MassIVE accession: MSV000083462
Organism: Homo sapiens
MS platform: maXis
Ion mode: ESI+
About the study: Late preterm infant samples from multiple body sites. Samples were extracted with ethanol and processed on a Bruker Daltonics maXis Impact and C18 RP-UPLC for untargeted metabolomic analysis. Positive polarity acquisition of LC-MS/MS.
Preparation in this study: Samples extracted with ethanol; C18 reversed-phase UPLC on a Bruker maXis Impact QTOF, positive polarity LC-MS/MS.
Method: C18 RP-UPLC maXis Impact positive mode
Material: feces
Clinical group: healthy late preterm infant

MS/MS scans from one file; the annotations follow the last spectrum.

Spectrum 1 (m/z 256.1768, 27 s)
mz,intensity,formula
98.060,18,C5H8NO+
99.091,7,C5H11N2+
105.034,27,C7H5O+
124.114,6,C8H14N+
127.086,8,
152.107,19,C9H14NO+
167.117,4,
169.134,65,C9H17N2O+
170.136,5,
195.112,10,
197.128,100,
198.132,9,
256.175,16,
Spectrum 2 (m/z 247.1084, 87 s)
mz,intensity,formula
128.064,7,
129.071,20,C10H9+
130.067,16,C9H8N+
132.081,11,C9H10N+
144.080,13,C10H10N+
146.060,10,C9H8NO+
155.075,5,
156.081,100,C11H10N+
157.088,10,
160.076,7,C10H10NO+
168.082,4,C12H10N+
170.060,15,C11H8NO+
174.093,7,C11H12NO+
188.074,4,
Spectrum 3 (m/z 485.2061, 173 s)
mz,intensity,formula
74.062,17,C3H8NO+
129.068,13,C5H9N2O2+
130.066,100,C9H8N+
132.045,11,C8H6NO+
136.076,13,C8H10NO+
138.057,18,C7H8NO2+
145.098,26,C6H13N2O2+
157.078,82,C10H9N2+
158.062,56,C10H8NO+
159.093,21,C10H11N2+
175.088,90,C10H11N2O+
176.090,13,
185.071,27,C11H9N2O+
187.088,43,C11H11N2O+
232.110,22,C12H14N3O2+
241.098,17,C14H13N2O2+
258.125,12,C14H16N3O2+
269.093,38,C15H13N2O3+
276.137,34,
304.132,24,
366.147,79,C20H20N3O4+
367.150,17,
Spectrum 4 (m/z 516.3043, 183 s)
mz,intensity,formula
87.046,27,C4H7O2+
89.061,93,C4H9O2+
99.046,30,C5H7O2+
111.046,43,C6H7O2+
125.061,19,C7H9O2+
129.056,16,C6H9O3+
133.087,100,C6H13O3+
137.061,13,C8H9O2+
151.097,17,C6H15O4+
155.072,84,C8H11O3+
173.082,17,C8H13O4+
177.114,33,C8H17O4+
181.051,13,C9H9O4+
217.076,36,
235.087,70,
261.137,24,
267.156,14,
305.161,27,
359.175,54,
499.278,57,C22H43O12+
500.289,20,
513.189,17,
Spectrum 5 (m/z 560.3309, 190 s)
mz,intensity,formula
87.046,22,
89.062,66,C4H9O2+
99.045,22,C5H7O2+
111.046,25,C6H7O2+
125.061,13,C7H9O2+
129.055,10,C6H9O3+
131.072,14,C6H11O3+
133.087,100,C6H13O3+
137.061,9,C8H9O2+
151.098,10,C6H15O4+
155.072,48,C8H11O3+
173.082,10,C8H13O4+
175.098,15,C8H15O4+
177.113,32,C8H17O4+
181.050,10,C9H9O4+
199.098,14,C10H15O4+
261.136,13,C12H21O6+
287.150,12,C14H23O6+
305.161,18,C14H25O7+
337.106,34,
543.305,63,C24H47O13+
544.306,16,
Spectrum 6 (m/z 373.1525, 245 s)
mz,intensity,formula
149.060,13,C9H9O2+
157.067,8,C11H9O+
186.070,6,
197.060,16,C13H9O2+
198.067,100,C11H8N3O+
199.070,15,
214.062,68,C11H8N3O2+
215.064,12,
216.078,7,C11H10N3O2+
216.125,16,
232.073,90,C11H10N3O3+
233.073,6,C15H9N2O+
241.072,17,C12H9N4O2+
242.057,11,C12H8N3O3+
260.069,35,C12H10N3O4+
309.140,7,
310.145,6,
326.106,6,
327.145,17,C17H19N4O3+
355.142,79,C18H19N4O4+
356.144,14,
373.151,8,precursor
Spectrum 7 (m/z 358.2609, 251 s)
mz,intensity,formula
81.072,11,
84.083,19,
85.030,100,C4H5O2+
86.035,4,
91.056,4,C7H7+
93.072,5,C7H9+
95.088,21,
105.035,34,C7H5O+
105.071,4,C8H9+
109.102,6,C8H13+
119.086,6,C9H11+
130.087,16,C6H12NO2+
135.119,7,
137.133,30,C10H17+
144.103,21,C7H14NO2+
147.117,4,C11H15+
161.134,10,C12H17+
163.077,50,C10H11O2+
179.144,8,C12H19O+
281.176,14,C16H25O4+
358.261,93,precursor
Spectrum 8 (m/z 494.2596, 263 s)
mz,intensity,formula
126.023,53,C2H8NO3S+
131.087,12,C10H11+
133.103,13,C10H13+
155.086,18,C12H11+
159.116,13,
173.097,18,C12H13O+
183.116,14,C14H15+
197.133,15,C15H17+
208.066,20,C7H14NO4S+
209.133,100,C16H17+
210.136,25,
215.144,12,C15H19O+
227.147,17,C13H23OS+
269.190,13,C19H25O+
297.226,24,
315.222,18,
333.222,50,C24H29O+
334.223,12,
351.233,37,C24H31O2+
476.250,32,C26H38NO5S+
491.201,19,
491.265,12,
Spectrum 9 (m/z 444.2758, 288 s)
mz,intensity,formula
93.071,9,C7H9+
107.086,8,C8H11+
119.085,8,C9H11+
125.097,12,C8H13O+
143.087,10,C11H11+
145.104,13,
155.085,13,
159.114,8,
173.096,17,C12H13O+
183.117,14,C14H15+
197.131,19,
209.134,100,C16H17+
210.135,11,
215.140,11,
227.142,22,C16H19O+
233.080,20,C13H13O4+
275.176,9,
293.187,16,
333.221,27,C24H29O+
351.232,21,C24H31O2+
408.254,10,C26H34NO3+
426.264,25,C26H36NO4+
Spectrum 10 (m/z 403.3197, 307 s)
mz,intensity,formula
105.035,18,C7H5O+
121.102,19,C9H13+
131.085,14,C10H11+
133.102,23,C10H13+
135.118,17,C10H15+
145.101,50,C11H13+
147.117,18,C11H15+
159.117,25,C12H15+
161.132,21,C12H17+
173.132,16,C13H17+
187.149,15,C14H19+
213.164,32,C16H21+
215.177,20,
227.178,26,
239.181,23,
241.193,19,
253.193,31,
254.201,16,
255.213,20,C19H27+
367.301,28,C26H39O+
385.310,100,C26H41O2+
386.313,20,

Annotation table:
1 (256.1768): C11H22N5O2+; most likely C11H21N5O2 as [M+H]+. No structure assigned. Likely class: Carboxylic acids and derivatives.
Candidates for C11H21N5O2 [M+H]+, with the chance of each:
  CC(C)C1NC(=O)C(CCCNC(=N)N)NC1=O (in silico) 17%
  something else 83%
2 (247.1084): C13H15N2O3+; most likely C13H14N2O3 as [M+H]+. No structure assigned.
Candidates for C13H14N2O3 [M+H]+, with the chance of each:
  O=C(O)C1Cc2c([nH]c3ccccc23)C(CO)N1 38%
  3-(2-acetyl-1H-indol-3-yl)-2-aminopropanoic acid, CC(=O)c1[nH]c2ccccc2c1CC(N)C(=O)O 4%
  3-(3-acetylindol-3-yl)-2-aminopropanoic acid, CC(=O)C1(CC(N)C(=O)O)C=Nc2ccccc21 3%
  something else 55%
3 (485.2061): C24H29N4O7+; most likely C24H28N4O7 as [M+H]+. No structure assigned.
4 (516.3043): Ion formula C22H46NO12+; adduct and structure open.
5 (560.3309): C24H50NO13+; most likely C24H46O13 as [M+NH4]+. No structure assigned.
6 (373.1525): Ion formula C18H21N4O5+; adduct and structure open. Likely class: Carboxylic acids and derivatives.
7 (358.2609): [M+H]+ of CAR 12:1;O, C19H35NO5 (rule-based lipid annotation).
8 (494.2596): Ion formula C26H40NO6S+; adduct and structure open. Likely class: Steroids and steroid derivatives.
Candidates, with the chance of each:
  CC(CCC(=O)NCCS(=O)(=O)O)C1CCC2C3C(O)CC4=CC(=O)CCC4(C)C3CC(O)C12C as [M+H-H2O]+ (in silico) 12%
  CC(CCC(=O)NCCS(=O)(=O)O)C1CCC2C3C=CC4=CC(=O)CCC4(C)C3CC(O)C12C as [M+H]+ (in silico) 9%
  something else 79%
9 (444.2758): Ion formula C26H38NO5+; adduct and structure open. Likely class: Steroids and steroid derivatives.
10 (403.3197): C26H43O3+; most likely C26H46O5 as [M+H-2H2O]+. No structure assigned. Likely class: Steroids and steroid derivatives.
